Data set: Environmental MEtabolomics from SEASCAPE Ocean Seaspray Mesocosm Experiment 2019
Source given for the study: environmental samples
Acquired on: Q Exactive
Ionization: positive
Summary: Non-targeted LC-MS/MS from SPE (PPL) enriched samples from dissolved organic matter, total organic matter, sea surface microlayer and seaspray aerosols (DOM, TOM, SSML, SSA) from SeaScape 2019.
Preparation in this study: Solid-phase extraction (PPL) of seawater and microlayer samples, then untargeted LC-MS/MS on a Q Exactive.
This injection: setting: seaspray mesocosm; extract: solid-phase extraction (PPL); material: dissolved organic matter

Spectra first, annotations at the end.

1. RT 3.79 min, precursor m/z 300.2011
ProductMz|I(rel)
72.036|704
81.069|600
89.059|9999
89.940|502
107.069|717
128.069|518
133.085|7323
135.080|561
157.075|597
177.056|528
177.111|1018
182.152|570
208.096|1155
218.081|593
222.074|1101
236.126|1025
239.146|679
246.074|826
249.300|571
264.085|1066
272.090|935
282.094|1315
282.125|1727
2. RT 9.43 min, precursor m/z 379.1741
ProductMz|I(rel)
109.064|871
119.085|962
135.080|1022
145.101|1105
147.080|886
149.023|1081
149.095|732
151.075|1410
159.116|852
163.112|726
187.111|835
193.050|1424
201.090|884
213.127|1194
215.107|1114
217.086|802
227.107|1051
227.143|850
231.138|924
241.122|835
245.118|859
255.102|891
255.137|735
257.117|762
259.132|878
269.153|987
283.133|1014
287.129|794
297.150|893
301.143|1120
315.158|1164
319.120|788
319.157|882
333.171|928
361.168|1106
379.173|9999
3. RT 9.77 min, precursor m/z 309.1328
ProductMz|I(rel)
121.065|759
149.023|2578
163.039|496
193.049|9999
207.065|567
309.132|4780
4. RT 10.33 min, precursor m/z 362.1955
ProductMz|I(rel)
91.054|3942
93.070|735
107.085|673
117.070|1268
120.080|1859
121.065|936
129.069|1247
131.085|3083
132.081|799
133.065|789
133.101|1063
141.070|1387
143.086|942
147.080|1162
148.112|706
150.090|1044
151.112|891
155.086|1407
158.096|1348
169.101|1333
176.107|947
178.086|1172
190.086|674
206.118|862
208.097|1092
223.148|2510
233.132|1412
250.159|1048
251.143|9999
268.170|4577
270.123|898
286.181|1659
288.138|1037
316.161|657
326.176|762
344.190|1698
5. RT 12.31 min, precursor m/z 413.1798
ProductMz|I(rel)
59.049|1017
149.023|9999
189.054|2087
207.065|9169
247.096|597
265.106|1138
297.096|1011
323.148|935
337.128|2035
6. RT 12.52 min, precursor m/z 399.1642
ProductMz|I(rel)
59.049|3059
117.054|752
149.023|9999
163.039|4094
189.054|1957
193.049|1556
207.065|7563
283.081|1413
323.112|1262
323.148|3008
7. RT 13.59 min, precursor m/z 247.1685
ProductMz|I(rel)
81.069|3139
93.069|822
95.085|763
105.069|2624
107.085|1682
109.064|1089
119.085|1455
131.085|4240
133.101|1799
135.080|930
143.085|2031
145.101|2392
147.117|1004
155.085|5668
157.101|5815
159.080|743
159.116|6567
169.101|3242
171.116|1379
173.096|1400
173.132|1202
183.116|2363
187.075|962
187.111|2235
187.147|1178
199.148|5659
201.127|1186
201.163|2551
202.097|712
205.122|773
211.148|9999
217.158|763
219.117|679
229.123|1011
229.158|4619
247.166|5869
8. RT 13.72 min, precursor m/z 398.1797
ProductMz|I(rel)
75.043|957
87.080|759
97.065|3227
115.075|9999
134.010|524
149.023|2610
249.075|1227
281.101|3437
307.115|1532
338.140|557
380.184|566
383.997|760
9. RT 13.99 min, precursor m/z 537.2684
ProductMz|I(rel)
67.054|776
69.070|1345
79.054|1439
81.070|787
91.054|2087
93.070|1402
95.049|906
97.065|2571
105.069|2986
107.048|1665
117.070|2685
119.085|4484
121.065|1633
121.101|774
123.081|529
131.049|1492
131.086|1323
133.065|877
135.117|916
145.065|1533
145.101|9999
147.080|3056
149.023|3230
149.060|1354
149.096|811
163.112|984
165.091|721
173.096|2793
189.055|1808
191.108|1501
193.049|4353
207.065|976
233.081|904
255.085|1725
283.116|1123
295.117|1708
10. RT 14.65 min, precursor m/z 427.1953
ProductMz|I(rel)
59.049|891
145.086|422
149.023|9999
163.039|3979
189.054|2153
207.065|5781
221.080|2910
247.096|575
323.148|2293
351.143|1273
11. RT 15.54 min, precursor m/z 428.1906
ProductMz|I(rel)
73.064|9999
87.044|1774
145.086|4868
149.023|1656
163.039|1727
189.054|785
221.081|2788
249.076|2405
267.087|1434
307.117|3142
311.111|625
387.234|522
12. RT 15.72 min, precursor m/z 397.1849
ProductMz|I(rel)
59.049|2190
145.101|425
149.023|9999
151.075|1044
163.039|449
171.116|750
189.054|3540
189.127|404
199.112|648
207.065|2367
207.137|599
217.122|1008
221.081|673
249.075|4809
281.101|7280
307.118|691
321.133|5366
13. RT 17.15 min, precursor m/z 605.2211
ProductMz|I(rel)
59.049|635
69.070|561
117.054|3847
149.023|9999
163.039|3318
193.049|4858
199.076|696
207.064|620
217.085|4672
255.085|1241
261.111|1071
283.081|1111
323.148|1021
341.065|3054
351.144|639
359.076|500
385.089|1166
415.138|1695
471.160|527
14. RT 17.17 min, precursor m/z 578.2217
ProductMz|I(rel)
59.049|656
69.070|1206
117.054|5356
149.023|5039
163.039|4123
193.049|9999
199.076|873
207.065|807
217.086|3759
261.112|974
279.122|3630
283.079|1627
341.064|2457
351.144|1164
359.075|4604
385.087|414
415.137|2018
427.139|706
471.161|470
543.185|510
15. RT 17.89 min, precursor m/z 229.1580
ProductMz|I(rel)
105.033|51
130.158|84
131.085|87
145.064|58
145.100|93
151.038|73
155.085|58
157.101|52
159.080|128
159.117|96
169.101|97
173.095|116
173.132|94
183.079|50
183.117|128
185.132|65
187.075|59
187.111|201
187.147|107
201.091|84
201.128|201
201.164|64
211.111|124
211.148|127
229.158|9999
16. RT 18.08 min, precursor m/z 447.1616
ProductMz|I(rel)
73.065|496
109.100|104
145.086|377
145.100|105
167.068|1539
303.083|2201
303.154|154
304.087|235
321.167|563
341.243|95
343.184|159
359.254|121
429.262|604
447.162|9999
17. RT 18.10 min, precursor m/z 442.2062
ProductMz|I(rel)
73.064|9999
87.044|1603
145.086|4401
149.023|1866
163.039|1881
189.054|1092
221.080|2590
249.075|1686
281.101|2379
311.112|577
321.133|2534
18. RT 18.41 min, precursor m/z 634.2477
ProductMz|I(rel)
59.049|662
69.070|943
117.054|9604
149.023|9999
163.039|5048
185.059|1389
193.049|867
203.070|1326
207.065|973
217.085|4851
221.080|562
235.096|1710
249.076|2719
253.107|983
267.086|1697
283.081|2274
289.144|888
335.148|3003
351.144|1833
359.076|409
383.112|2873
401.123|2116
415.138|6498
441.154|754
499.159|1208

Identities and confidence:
1 (300.2011): Ion formula C12H30NO7+; adduct and structure open. Another ion of the same compound would help confirm this. Estimated probability 0.93.
Annotated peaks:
135.080 = C9H11O+ (loss of C3H19NO6)
133.085 = C6H13O3+ (loss of C6H17NO4)
107.069 = C4H11O3+ (loss of C8H19NO4)
89.059 = C4H9O2+
81.069 = C6H9+
2 (379.1741): C20H27O7+; most likely C20H26O7 as [M+H]+. No structure assigned. Estimated probability 0.94.
Annotated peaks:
379.173 = C20H27O7+ (precursor)
315.158 = C19H23O4+ (loss of CH2O2 + H2O)
301.143 = C18H21O4+ (loss of C2H6O3)
283.133 = C18H19O3+ (loss of C2H8O4)
269.153 = C18H21O2+ (loss of C2H6O5)
259.132 = C16H19O3+ (loss of C4H8O4)
257.117 = C16H17O3+ (loss of C4H10O4)
255.137 = C17H19O2+ (loss of C3H8O5)
245.118 = C15H17O3+ (loss of C5H10O4)
241.122 = C16H17O2+ (loss of C4H10O5)
231.138 = C15H19O2+ (loss of C5H8O5)
227.143 = C16H19O+ (loss of C4H8O6)
227.107 = C15H15O2+ (loss of C5H12O5)
217.086 = C13H13O3+ (loss of C7H14O4)
215.107 = C14H15O2+ (loss of C6H12O5)
213.127 = C15H17O+ (loss of C5H10O6)
201.090 = C13H13O2+ (loss of C7H14O5)
193.050 = C10H9O4+ (loss of C10H18O3)
187.111 = C13H15O+ (loss of C7H12O6)
163.112 = C11H15O+
159.116 = C12H15+
151.075 = C9H11O2+
149.095 = C10H13O+
149.023 = C8H5O3+
147.080 = C10H11O+
145.101 = C11H13+
135.080 = C9H11O+
119.085 = C9H11+
109.064 = C7H9O+
3 (309.1328): Ion formula C16H21O6+; adduct and structure open. Estimated probability 0.98.
Annotated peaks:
309.132 = C16H21O6+ (precursor)
207.065 = C11H11O4+ (loss of C5H10O2)
193.049 = C10H9O4+ (loss of C6H12O2)
163.039 = C9H7O3+ (loss of C7H14O3)
149.023 = C8H5O3+ (loss of C8H16O3)
121.065 = C8H9O+ (loss of C8H12O5)
4 (362.1955): Ion formula C20H28NO5+; adduct and structure open.
Annotated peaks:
268.170 = C18H22NO+ (loss of C2H6O4)
251.143 = C18H19O+ (loss of C2H9NO4)
250.159 = C18H20N+ (loss of C2H8O5)
233.132 = C18H17+ (loss of C2H11NO5)
223.148 = C17H19+ (loss of C3H9NO5)
208.097 = C11H14NO3+ (loss of C9H14O2)
190.086 = C11H12NO2+ (loss of C9H16O3)
178.086 = C10H12NO2+ (loss of C10H16O3)
176.107 = C11H14NO+ (loss of C9H14O4)
169.101 = C13H13+ (loss of C7H15NO5)
158.096 = C11H12N+
155.086 = C12H11+
151.112 = C10H15O+
150.090 = C9H12NO+
148.112 = C10H14N+
147.080 = C10H11O+
143.086 = C11H11+
141.070 = C11H9+
133.101 = C10H13+
133.065 = C9H9O+
132.081 = C9H10N+
131.085 = C10H11+
129.069 = C10H9+
121.065 = C8H9O+
120.080 = C8H10N+
117.070 = C9H9+
107.085 = C8H11+
93.070 = C7H9+
91.054 = C7H7+
5 (413.1798): C20H29O9+; most likely C20H28O9 as [M+H]+. No structure assigned. Class: Benzene and substituted derivatives.
Annotated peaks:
337.128 = C17H21O7+ (loss of C3H8O2)
323.148 = C17H23O6+ (loss of C3H6O3)
297.096 = C14H17O7+ (loss of C6H12O2)
265.106 = C14H17O5+ (loss of C6H12O4)
247.096 = C14H15O4+ (loss of C6H14O5)
207.065 = C11H11O4+
189.054 = C11H9O3+
149.023 = C8H5O3+
59.049 = C3H7O+
6 (399.1642): Best ion formula, uncertain: C19H27O9+. Estimated probability 0.75.
Annotated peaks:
323.148 = C17H23O6+ (loss of C2H4O3)
323.112 = C16H19O7+ (loss of C3H8O2)
283.081 = C13H15O7+ (loss of C6H12O2)
207.065 = C11H11O4+ (loss of C8H16O5)
193.049 = C10H9O4+
189.054 = C11H9O3+
163.039 = C9H7O3+
149.023 = C8H5O3+
117.054 = C5H9O3+
59.049 = C3H7O+
7 (247.1685): No annotation.
8 (398.1797): C19H28NO8+; most likely C19H24O8 as [M+NH4]+. No structure assigned.
Annotated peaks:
281.101 = C14H17O6+ (loss of C5H11NO2)
249.075 = C13H13O5+ (loss of C6H15NO3)
149.023 = C8H5O3+
115.075 = C6H11O2+
97.065 = C6H9O+
87.080 = C5H11O+
75.043 = C3H7O2+
9 (537.2684): Ion formula C28H41O10+; adduct and structure open. Estimated probability 0.97.
Annotated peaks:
295.117 = C15H19O6+
283.116 = C14H19O6+
255.085 = C12H15O6+
207.065 = C11H11O4+
193.049 = C10H9O4+
189.055 = C11H9O3+
173.096 = C12H13O+
165.091 = C10H13O2+
163.112 = C11H15O+
149.096 = C10H13O+
149.060 = C9H9O2+
149.023 = C8H5O3+
147.080 = C10H11O+
145.101 = C11H13+
145.065 = C10H9O+
135.117 = C10H15+
133.065 = C9H9O+
131.086 = C10H11+
131.049 = C9H7O+
123.081 = C8H11O+
121.101 = C9H13+
121.065 = C8H9O+
119.085 = C9H11+
117.070 = C9H9+
107.048 = C7H7O+
105.069 = C8H9+
97.065 = C6H9O+
95.049 = C6H7O+
93.070 = C7H9+
91.054 = C7H7+
81.070 = C6H9+
79.054 = C6H7+
69.070 = C5H9+
67.054 = C5H7+
10 (427.1953): C21H31O9+; most likely C21H30O9 as [M+H]+. No structure assigned. Class: Benzene and substituted derivatives. Estimated probability 0.88.
Annotated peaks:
351.143 = C18H23O7+ (loss of C3H8O2)
323.148 = C17H23O6+ (loss of C4H8O3)
247.096 = C14H15O4+ (loss of C7H16O5)
221.080 = C12H13O4+
207.065 = C11H11O4+
189.054 = C11H9O3+
163.039 = C9H7O3+
149.023 = C8H5O3+
145.086 = C7H13O3+
59.049 = C3H7O+
11 (428.1906): C20H30NO9+; most likely C20H26O9 as [M+NH4]+. No structure assigned. Estimated probability 0.98.
Annotated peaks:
311.111 = C15H19O7+ (loss of C5H11NO2)
307.117 = C16H19O6+ (loss of C4H11NO3)
249.076 = C13H13O5+ (loss of C7H17NO4)
221.081 = C12H13O4+
189.054 = C11H9O3+
163.039 = C9H7O3+
149.023 = C8H5O3+
145.086 = C7H13O3+
87.044 = C4H7O2+
73.064 = C4H9O+
12 (397.1849): C20H29O8+; most likely C20H28O8 as [M+H]+. No structure assigned. Estimated probability 0.72.
Annotated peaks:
321.133 = C17H21O6+ (loss of C3H8O2)
307.118 = C16H19O6+ (loss of C4H10O2)
281.101 = C14H17O6+ (loss of C6H12O2)
249.075 = C13H13O5+ (loss of C7H16O3)
217.122 = C14H17O2+ (loss of C6H12O6)
207.137 = C13H19O2+ (loss of C7H10O6)
207.065 = C11H11O4+ (loss of C9H18O4)
199.112 = C14H15O+ (loss of C6H14O7)
189.127 = C13H17O+
189.054 = C11H9O3+
171.116 = C13H15+
163.039 = C9H7O3+
151.075 = C9H11O2+
149.023 = C8H5O3+
145.101 = C11H13+
59.049 = C3H7O+
13 (605.2211): C30H37O13+; most likely C30H36O13 as [M+H]+. No structure assigned. Estimated probability 0.82.
Annotated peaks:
415.138 = C22H23O8+ (loss of C8H14O5)
385.089 = C20H17O8+
359.076 = C18H15O8+
351.144 = C18H23O7+
341.065 = C18H13O7+
323.148 = C17H23O6+
283.081 = C13H15O7+
261.111 = C15H17O4+
255.085 = C12H15O6+
217.085 = C13H13O3+
207.064 = C11H11O4+
199.076 = C13H11O2+
193.049 = C10H9O4+
163.039 = C9H7O3+
149.023 = C8H5O3+
117.054 = C5H9O3+
69.070 = C5H9+
59.049 = C3H7O+
14 (578.2217): C28H36NO12+; most likely C28H32O12 as [M+NH4]+. No structure assigned.
Annotated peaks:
543.185 = C28H31O11+ (loss of H2O + NH3)
427.139 = C23H23O8+ (loss of C5H13NO4)
415.137 = C22H23O8+ (loss of C6H13NO4)
359.075 = C18H15O8+
351.144 = C21H21NO4+•
341.064 = C18H13O7+
283.079 = C13H15O7+
279.122 = C15H19O5+
261.112 = C15H17O4+
217.086 = C13H13O3+
207.065 = C11H11O4+
199.076 = C13H11O2+
193.049 = C10H9O4+
163.039 = C9H7O3+
149.023 = C8H5O3+
117.054 = C5H9O3+
69.070 = C5H9+
59.049 = C3H7O+
15 (229.1580): Ion formula C16H21O+; adduct and structure open.
Annotated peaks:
229.158 = C16H21O+ (precursor)
211.148 = C16H19+ (loss of H2O)
201.164 = C15H21+ (loss of CO)
201.128 = C14H17O+ (loss of C2H4)
187.111 = C13H15O+ (loss of C3H6)
185.132 = C14H17+ (loss of C2H4O)
183.117 = C14H15+ (loss of C2H6O)
173.132 = C13H17+ (loss of C3H4O)
173.095 = C12H13O+ (loss of C4H8)
169.101 = C13H13+ (loss of C3H8O)
159.117 = C12H15+ (loss of C4H6O)
159.080 = C11H11O+ (loss of C5H10)
157.101 = C12H13+ (loss of C4H8O)
155.085 = C12H11+ (loss of C4H10O)
145.100 = C11H13+ (loss of C5H8O)
145.064 = C10H9O+ (loss of C6H12)
131.085 = C10H11+ (loss of C6H10O)
105.033 = C7H5O+ (loss of C9H16)
16 (447.1616): Ion formula C21H28NaO9+; adduct and structure open. Estimated probability 0.93.
Annotated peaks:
447.162 = C21H28NaO9+ (precursor)
303.083 = C14H16NaO6+ (loss of C7H12O3)
167.068 = C7H12NaO3+
145.100 = C11H13+
145.086 = C7H13O3+
109.100 = C8H13+
73.065 = C4H9O+
17 (442.2062): C21H32NO9+; most likely C21H28O9 as [M+NH4]+. No structure assigned.
Annotated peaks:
321.133 = C17H21O6+ (loss of C4H11NO3)
311.112 = C15H19O7+ (loss of C6H13NO2)
281.101 = C14H17O6+ (loss of C7H15NO3)
249.075 = C13H13O5+ (loss of C8H19NO4)
221.080 = C12H13O4+
189.054 = C11H9O3+
163.039 = C9H7O3+
149.023 = C8H5O3+
145.086 = C7H13O3+
87.044 = C4H7O2+
73.064 = C4H9O+
18 (634.2477): C31H40NO13+; most likely C31H36O13 as [M+NH4]+. No structure assigned.
Annotated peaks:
499.159 = C26H27O10+ (loss of C5H13NO3)
441.154 = C24H25O8+ (loss of C7H15NO5)
415.138 = C22H23O8+
401.123 = C21H21O8+
383.112 = C21H19O7+
359.076 = C18H15O8+
351.144 = C18H23O7+
335.148 = C18H23O6+
289.144 = C17H21O4+
283.081 = C13H15O7+
267.086 = C13H15O6+
253.107 = C13H17O5+
249.076 = C13H13O5+
235.096 = C13H15O4+
221.080 = C12H13O4+
217.085 = C13H13O3+
207.065 = C11H11O4+
203.070 = C12H11O3+
193.049 = C10H9O4+
185.059 = C12H9O2+
163.039 = C9H7O3+
149.023 = C8H5O3+
117.054 = C5H9O3+
69.070 = C5H9+
59.049 = C3H7O+
